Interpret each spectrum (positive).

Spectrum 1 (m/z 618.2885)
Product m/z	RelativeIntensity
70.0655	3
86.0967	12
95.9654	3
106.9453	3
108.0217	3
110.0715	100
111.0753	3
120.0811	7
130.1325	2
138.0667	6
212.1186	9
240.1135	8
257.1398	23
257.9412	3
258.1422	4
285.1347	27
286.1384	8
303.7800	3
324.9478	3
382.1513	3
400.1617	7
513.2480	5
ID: Ion C28H40N7O9+, likely [M+H]+ of C28H39N7O9; structure open. Class: Polypeptides. Estimated probability 0.98. Retention 139 s.
Peak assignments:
86.0967 C5H12N+
110.0715 C5H8N3+
120.0811 C8H10N+
138.0667 C6H8N3O+
212.1186 C13H14N3+
240.1135 C14H14N3O+

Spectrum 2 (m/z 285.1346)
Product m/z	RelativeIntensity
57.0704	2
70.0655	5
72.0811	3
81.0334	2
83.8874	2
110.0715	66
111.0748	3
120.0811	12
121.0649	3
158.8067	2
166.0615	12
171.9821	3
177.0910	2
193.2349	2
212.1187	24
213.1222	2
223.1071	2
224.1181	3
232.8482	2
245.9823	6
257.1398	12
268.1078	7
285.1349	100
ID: Composition C15H17N4O2+; not identified further. Class: Carboxylic acids and derivatives. Estimated probability 1.00. Retention 57 s.
Structure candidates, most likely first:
CYCLO(-HIS-PHE), O=C1NC(Cc2cnc[nH]2)C(=O)NC1Cc1ccccc1 as [M+H]+ 49%
Phe-his, NC(Cc1ccccc1)C(=O)NC(Cc1cnc[nH]1)C(=O)O as [M+H-H2O]+ 14%
not listed 37%
Peak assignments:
70.0655 C4H8N+
72.0811 C4H10N+
110.0715 C5H8N3+
120.0811 C8H10N+
166.0615 C7H8N3O2+
212.1187 C13H14N3+ loss of C2H3NO2
224.1181 C14H14N3+ loss of CH3NO2
257.1398 C14H17N4O+ loss of CO
268.1078 C15H14N3O2+ loss of NH3
285.1349 C15H17N4O2+ (precursor)

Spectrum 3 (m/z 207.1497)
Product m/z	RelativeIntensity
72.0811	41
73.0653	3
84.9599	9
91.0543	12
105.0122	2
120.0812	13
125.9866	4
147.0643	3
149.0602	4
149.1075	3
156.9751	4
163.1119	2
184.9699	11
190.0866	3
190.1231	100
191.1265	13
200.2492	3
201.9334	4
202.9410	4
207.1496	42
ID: Ion C12H19N2O+, likely [M+H]+ of C12H18N2O; structure open. Estimated probability 0.98. Retention 71 s.
Structure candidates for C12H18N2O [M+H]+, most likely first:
N-(4-aminobutyl)-2-phenylacetamide, NCCCCNC(=O)Cc1ccccc1 (in silico) 22%
not listed 78%
Peak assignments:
72.0811 C4H10N+
91.0543 C7H7+
120.0812 C8H10N+ loss of C4H9NO
190.1231 C12H16NO+ loss of NH3
207.1496 C12H19N2O+ (precursor)

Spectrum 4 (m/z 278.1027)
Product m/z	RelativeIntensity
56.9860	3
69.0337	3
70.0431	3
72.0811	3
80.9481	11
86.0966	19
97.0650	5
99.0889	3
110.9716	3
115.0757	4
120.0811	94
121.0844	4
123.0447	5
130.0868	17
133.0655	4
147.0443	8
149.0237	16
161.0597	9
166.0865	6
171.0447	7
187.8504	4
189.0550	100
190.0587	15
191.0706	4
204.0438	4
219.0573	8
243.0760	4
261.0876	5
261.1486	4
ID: Ion C14H16NO5+, likely [M+H]+ of C14H15NO5; structure open. Class: Carboxylic acids and derivatives. Estimated probability 0.95. Retention 159 s.
Structure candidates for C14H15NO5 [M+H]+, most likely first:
CC(NC(=O)C=CC=Cc1ccc(O)c(O)c1)C(=O)O (in silico) 15%
CC(NC(=O)C=CC=Cc1cc(O)cc(O)c1)C(=O)O (in silico) 5%
not listed 80%
Peak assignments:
97.0650 C6H9O+
115.0757 C6H11O2+
120.0811 C8H10N+
123.0447 C7H7O2+
130.0868 C6H12NO2+
147.0443 C9H7O2+
149.0237 C8H5O3+
161.0597 C10H9O2+
166.0865 C9H12NO2+
171.0447 C11H7O2+
189.0550 C11H9O3+ loss of C3H7NO2

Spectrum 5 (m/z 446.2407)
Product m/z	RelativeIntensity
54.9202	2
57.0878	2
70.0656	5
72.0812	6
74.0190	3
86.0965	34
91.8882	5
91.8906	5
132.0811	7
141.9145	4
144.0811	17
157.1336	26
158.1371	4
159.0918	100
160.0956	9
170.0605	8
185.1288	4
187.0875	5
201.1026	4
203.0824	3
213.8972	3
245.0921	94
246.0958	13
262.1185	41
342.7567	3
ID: Ion C22H32N5O5+, likely [M+H]+ of C22H31N5O5; structure open. Class: Polypeptides. Estimated probability 0.99. Retention 167 s.
Structure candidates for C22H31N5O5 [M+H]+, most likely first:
CC(C)CC(NC(=O)C(C)N)C(=O)NC(Cc1c[nH]c2ccccc12)C(=O)NCC(=O)O (in silico) 7%
CCC(C)C(NC(=O)C(C)N)C(=O)NC(Cc1c[nH]c2ccccc12)C(=O)NCC(=O)O (in silico) 3%
not listed 90%
Peak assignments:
70.0656 C4H8N+
72.0812 C4H10N+
86.0965 C5H12N+
132.0811 C9H10N+
144.0811 C10H10N+
157.1336 C8H17N2O+
159.0918 C10H11N2+
170.0605 C11H8NO+
187.0875 C11H11N2O+
245.0921 C13H13N2O3+
262.1185 C13H16N3O3+

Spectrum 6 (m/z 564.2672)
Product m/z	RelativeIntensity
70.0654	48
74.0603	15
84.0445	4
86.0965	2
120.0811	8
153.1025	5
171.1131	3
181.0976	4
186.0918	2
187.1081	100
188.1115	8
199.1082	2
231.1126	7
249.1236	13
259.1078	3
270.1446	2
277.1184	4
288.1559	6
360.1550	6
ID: Ion C26H38N5O9+, likely [M+H]+ of C26H37N5O9; structure open. Class: Polypeptides. Estimated probability 1.00. Retention 133 s.
Structure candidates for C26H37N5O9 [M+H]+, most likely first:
CC(NC(=O)C1CCCN1C(=O)C(NC(=O)C(Cc1ccccc1)NC(=O)C(N)CCC(=O)O)C(C)O)C(=O)O (in silico) 20%
not listed 80%
Peak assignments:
70.0654 C4H8N+
74.0603 C3H8NO+
120.0811 C8H10N+
153.1025 C8H13N2O+
181.0976 C9H13N2O2+
187.1081 C8H15N2O3+
231.1126 C13H15N2O2+
249.1236 C13H17N2O3+
288.1559 C12H22N3O5+

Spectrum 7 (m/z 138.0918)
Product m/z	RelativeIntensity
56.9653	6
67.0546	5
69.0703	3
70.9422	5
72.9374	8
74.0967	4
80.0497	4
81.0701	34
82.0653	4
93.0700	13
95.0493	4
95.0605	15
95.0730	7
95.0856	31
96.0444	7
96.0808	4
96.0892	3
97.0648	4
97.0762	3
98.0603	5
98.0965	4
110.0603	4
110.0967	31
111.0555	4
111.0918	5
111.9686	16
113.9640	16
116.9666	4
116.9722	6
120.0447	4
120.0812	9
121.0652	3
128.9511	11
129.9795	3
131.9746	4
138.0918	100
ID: Composition C8H12NO+; not identified further. Estimated probability 0.92. Retention 163 s.
Peak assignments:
67.0546 C5H7+ loss of C3H5NO
69.0703 C5H9+ loss of C3H3NO
80.0497 C5H6N+ loss of C3H6O
81.0701 C6H9+ loss of C2H3NO
82.0653 C5H8N+ loss of C3H4O
93.0700 C7H9+ loss of CH3NO
95.0493 C6H7O+ loss of C2H5N
95.0856 C7H11+ loss of HNCO
96.0444 C5H6NO+ loss of C3H6
96.0808 C6H10N+ loss of C2H2O
97.0648 C6H9O+ loss of C2H3N
98.0603 C5H8NO+ loss of C3H4
110.0603 C6H8NO+ loss of C2H4
110.0967 C7H12N+ loss of CO
120.0812 C8H10N+ loss of H2O
121.0652 C8H9O+ loss of NH3
138.0918 C8H12NO+ (precursor)

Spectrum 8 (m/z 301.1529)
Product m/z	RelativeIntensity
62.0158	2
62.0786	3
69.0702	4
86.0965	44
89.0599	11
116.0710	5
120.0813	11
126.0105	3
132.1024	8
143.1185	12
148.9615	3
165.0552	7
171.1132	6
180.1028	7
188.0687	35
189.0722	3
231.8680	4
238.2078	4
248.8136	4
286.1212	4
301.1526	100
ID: Ion C15H22N2NaO3+, likely [M+Na]+ of C15H22N2O3; structure open. Class: Carboxylic acids and derivatives. Estimated probability 0.94. Retention 155 s.
Peak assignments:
69.0702 C5H9+
86.0965 C5H12N+
116.0710 C5H10NO2+
120.0813 C8H10N+
132.1024 C6H14NO2+
143.1185 C7H15N2O+
165.0552 C9H9O3+
171.1132 C8H15N2O2+
180.1028 C10H14NO2+
188.0687 C9H11NNaO2+
301.1526 C15H22N2NaO3+ (precursor)

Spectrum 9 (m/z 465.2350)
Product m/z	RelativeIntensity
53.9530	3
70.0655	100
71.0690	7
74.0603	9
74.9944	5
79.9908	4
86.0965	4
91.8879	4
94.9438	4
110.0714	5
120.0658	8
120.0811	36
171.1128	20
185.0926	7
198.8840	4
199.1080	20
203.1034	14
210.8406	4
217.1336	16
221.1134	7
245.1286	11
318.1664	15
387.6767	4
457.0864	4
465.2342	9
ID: Ion C22H33N4O7+, likely [M+H]+ of C22H32N4O7; structure open. Class: Polypeptides. Estimated probability 0.95. Retention 129 s.
Structure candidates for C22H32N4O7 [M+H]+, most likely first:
CC(O)C(NC(=O)C(NC(=O)C1CCCN1C(=O)C(N)Cc1ccccc1)C(C)O)C(=O)O (in silico) 20%
not listed 80%
Peak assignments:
70.0655 C4H8N+
74.0603 C3H8NO+
110.0714 C5H8N3+
120.0658 C4H10NO3+
120.0811 C8H10N+
171.1128 C8H15N2O2+
185.0926 C8H13N2O3+
199.1080 C9H15N2O3+
203.1034 C8H15N2O4+
217.1336 C13H17N2O+
221.1134 C8H17N2O5+
245.1286 C14H17N2O2+
318.1664 C13H24N3O6+
465.2342 C22H33N4O7+ (precursor)

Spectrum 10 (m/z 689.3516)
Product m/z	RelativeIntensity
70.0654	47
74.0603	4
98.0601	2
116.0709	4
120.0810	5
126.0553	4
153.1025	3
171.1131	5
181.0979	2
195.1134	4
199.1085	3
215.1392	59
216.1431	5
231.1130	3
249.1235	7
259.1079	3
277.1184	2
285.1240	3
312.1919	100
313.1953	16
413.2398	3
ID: Ion C33H49N6O10+, likely [M+H]+ of C33H48N6O10; structure open. Class: Polypeptides. Estimated probability 0.99. Retention 165 s.
Structure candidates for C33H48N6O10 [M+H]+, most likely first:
CC(C)C(NC(=O)C1CCCN1C(=O)C1CCCN1C(=O)C(NC(=O)C(Cc1ccccc1)NC(=O)C(N)CCC(=O)O)C(C)O)C(=O)O (in silico) 21%
not listed 79%
Peak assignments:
70.0654 C4H8N+
120.0810 C8H10N+
126.0553 C6H8NO2+
171.1131 C8H15N2O2+
215.1392 C10H19N2O3+
249.1235 C13H17N2O3+
312.1919 C15H26N3O4+

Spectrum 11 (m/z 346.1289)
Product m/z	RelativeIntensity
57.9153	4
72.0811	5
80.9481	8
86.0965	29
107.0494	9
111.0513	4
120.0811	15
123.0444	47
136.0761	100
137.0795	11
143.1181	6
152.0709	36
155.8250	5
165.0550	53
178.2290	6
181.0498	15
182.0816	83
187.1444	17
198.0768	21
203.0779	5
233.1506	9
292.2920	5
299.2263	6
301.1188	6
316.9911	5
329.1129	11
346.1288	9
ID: Composition C18H20NO6+; not identified further. Class: Carboxylic acids and derivatives. Estimated probability 1.00. Retention 157 s.
Peak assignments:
72.0811 C4H10N+
86.0965 C5H12N+
107.0494 C7H7O+
120.0811 C8H10N+
123.0444 C7H7O2+
136.0761 C8H10NO+
152.0709 C8H10NO2+
165.0550 C9H9O3+
181.0498 C9H9O4+
182.0816 C9H12NO3+
198.0768 C9H12NO4+
346.1288 C18H20NO6+ (precursor)

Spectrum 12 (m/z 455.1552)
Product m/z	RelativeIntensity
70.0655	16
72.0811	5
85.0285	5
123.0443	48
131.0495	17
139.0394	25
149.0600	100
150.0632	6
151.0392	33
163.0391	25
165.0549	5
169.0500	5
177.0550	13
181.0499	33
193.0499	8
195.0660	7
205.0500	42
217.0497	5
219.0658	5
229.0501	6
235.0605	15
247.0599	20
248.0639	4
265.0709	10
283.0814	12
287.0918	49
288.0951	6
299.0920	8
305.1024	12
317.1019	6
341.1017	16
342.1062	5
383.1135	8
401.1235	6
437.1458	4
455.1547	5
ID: C21H27O11+ fits the precursor and fragments; [M+H]+ of C21H26O11. Structure not assigned. Retention 134 s.
Peak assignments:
85.0285 C4H5O2+
123.0443 C7H7O2+
131.0495 C9H7O+
139.0394 C7H7O3+
149.0600 C9H9O2+
151.0392 C8H7O3+
163.0391 C9H7O3+
165.0549 C9H9O3+
169.0500 C8H9O4+
177.0550 C10H9O3+
181.0499 C9H9O4+
193.0499 C10H9O4+
195.0660 C10H11O4+
205.0500 C11H9O4+
217.0497 C12H9O4+
219.0658 C12H11O4+
229.0501 C13H9O4+
235.0605 C12H11O5+
247.0599 C13H11O5+
265.0709 C13H13O6+
283.0814 C13H15O7+
287.0918 C16H15O5+
305.1024 C16H17O6+
317.1019 C17H17O6+
341.1017 C19H17O6+
383.1135 C21H19O7+ loss of H8O4
401.1235 C21H21O8+ loss of 3 H2O
437.1458 C21H25O10+ loss of H2O
455.1547 C21H27O11+ (precursor)

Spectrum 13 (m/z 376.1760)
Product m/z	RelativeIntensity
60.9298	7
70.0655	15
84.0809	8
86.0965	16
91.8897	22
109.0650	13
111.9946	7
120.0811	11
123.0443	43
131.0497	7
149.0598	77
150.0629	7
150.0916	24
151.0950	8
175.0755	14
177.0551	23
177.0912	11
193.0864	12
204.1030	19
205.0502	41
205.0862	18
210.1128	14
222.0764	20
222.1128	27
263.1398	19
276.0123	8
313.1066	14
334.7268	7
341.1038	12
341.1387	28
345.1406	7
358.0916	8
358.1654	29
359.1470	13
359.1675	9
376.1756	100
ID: Composition C20H26NO6+; not identified further. Estimated probability 0.98. Retention 165 s.
Peak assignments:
70.0655 C4H8N+
84.0809 C5H10N+
86.0965 C5H12N+
109.0650 C7H9O+
120.0811 C8H10N+
123.0443 C7H7O2+
131.0497 C9H7O+
149.0598 C9H9O2+
150.0916 C9H12NO+
175.0755 C11H11O2+
177.0551 C10H9O3+
177.0912 C11H13O2+
193.0864 C11H13O3+
204.1030 C12H14NO2+
205.0502 C11H9O4+
205.0862 C12H13O3+
210.1128 C11H16NO3+
222.0764 C11H12NO4+
222.1128 C12H16NO3+
341.1387 C20H21O5+ loss of H2O + NH3
358.1654 C20H24NO5+ loss of H2O
376.1756 C20H26NO6+ (precursor)

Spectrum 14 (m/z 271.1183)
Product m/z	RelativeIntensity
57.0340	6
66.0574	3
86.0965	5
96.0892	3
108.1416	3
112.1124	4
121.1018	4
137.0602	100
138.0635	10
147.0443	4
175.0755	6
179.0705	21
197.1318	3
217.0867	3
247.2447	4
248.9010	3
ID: Ion C13H19O6+, likely [M+H]+ of C13H18O6; structure open. Estimated probability 0.97. Retention 147 s.
Structure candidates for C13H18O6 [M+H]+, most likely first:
COc1cc(CCC(=O)OCC(O)CO)ccc1O (in silico) 10%
COc1ccc(CCC(=O)OCC(O)CO)cc1O (in silico) 3%
COc1cc(CCC(=O)OC(CO)CO)ccc1O (in silico) 3%
not listed 84%
Peak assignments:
57.0340 C3H5O+
121.1018 C9H13+
137.0602 C8H9O2+
175.0755 C11H11O2+ loss of C2H8O4
179.0705 C10H11O3+ loss of C3H8O3

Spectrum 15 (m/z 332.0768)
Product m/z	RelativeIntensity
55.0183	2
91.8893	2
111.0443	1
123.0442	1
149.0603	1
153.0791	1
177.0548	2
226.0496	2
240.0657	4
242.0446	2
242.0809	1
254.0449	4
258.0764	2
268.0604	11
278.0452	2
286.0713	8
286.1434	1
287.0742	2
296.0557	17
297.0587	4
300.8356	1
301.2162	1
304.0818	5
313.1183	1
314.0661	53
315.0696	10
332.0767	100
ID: Composition C16H14NO7+; not identified further. Estimated probability 1.00. Retention 169 s.
Peak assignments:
55.0183 C3H3O+
240.0657 C14H10NO3+ loss of C2H4O4
254.0449 C14H8NO4+ loss of C2H6O3
268.0604 C15H10NO4+ loss of CH2O2 + H2O
286.0713 C15H12NO5+ loss of CH2O2
296.0557 C16H10NO5+ loss of 2 H2O
304.0818 C15H14NO6+ loss of CO
314.0661 C16H12NO6+ loss of H2O
332.0767 C16H14NO7+ (precursor)

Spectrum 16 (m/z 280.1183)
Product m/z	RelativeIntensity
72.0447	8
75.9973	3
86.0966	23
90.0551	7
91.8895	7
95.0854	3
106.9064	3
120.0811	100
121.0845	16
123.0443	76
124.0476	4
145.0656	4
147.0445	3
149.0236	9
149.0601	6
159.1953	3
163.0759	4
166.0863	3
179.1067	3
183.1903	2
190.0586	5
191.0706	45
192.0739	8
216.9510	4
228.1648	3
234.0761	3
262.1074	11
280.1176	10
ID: Composition C14H18NO5+; not identified further. Estimated probability 0.97. Retention 158 s.
Peak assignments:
72.0447 C3H6NO+
86.0966 C5H12N+
90.0551 C3H8NO2+
120.0811 C8H10N+
123.0443 C7H7O2+
145.0656 C10H9O+
149.0236 C8H5O3+
149.0601 C9H9O2+
191.0706 C11H11O3+ loss of C3H7NO2
262.1074 C14H16NO4+ loss of H2O
280.1176 C14H18NO5+ (precursor)

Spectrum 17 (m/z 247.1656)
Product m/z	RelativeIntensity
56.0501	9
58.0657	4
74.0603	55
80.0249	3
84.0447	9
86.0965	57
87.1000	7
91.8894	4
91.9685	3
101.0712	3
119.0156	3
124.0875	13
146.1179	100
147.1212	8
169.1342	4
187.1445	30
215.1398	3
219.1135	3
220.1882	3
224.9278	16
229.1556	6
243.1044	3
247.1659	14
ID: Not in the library, but it fragments like Thr-Ile (CCC(C)C(NC(=O)C(N)C(C)O)C(=O)O) offset by +14.0157 = +CH2. 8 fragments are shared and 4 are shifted. Ion C11H23N2O4+, neutral C11H22N2O4. Treat the relationship as a lead only. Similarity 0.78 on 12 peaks. Retention 132 s.
Peak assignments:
56.0501 C3H6N+
58.0657 C3H8N+
74.0603 C3H8NO+
84.0447 C4H6NO+
86.0965 C5H12N+
101.0712 C4H9N2O+
146.1179 C7H16NO2+
169.1342 C9H17N2O+ loss of C2H6O3
187.1445 C9H19N2O2+ loss of C2H4O2
215.1398 C10H19N2O3+ loss of CH4O
229.1556 C11H21N2O3+ loss of H2O
247.1659 C11H23N2O4+ (precursor)

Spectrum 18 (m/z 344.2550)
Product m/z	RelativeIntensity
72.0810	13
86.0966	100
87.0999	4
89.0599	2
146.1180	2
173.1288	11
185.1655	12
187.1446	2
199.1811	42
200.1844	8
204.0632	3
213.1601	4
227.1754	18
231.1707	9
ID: Ion C17H34N3O4+, likely [M+H]+ of C17H33N3O4; structure open. Class: Polypeptides. Estimated probability 0.93. Retention 162 s.
Peak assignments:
72.0810 C4H10N+
86.0966 C5H12N+
173.1288 C8H17N2O2+
185.1655 C10H21N2O+
199.1811 C11H23N2O+
213.1601 C11H21N2O2+
227.1754 C12H23N2O2+
231.1707 C11H23N2O3+

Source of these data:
Organism or sample type: Homo sapiens
Mass spectrometer: Q Exactive
Preparation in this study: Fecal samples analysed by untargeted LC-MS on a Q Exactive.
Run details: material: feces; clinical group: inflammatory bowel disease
Title: IBD Stool Samples Metabolomics
Repository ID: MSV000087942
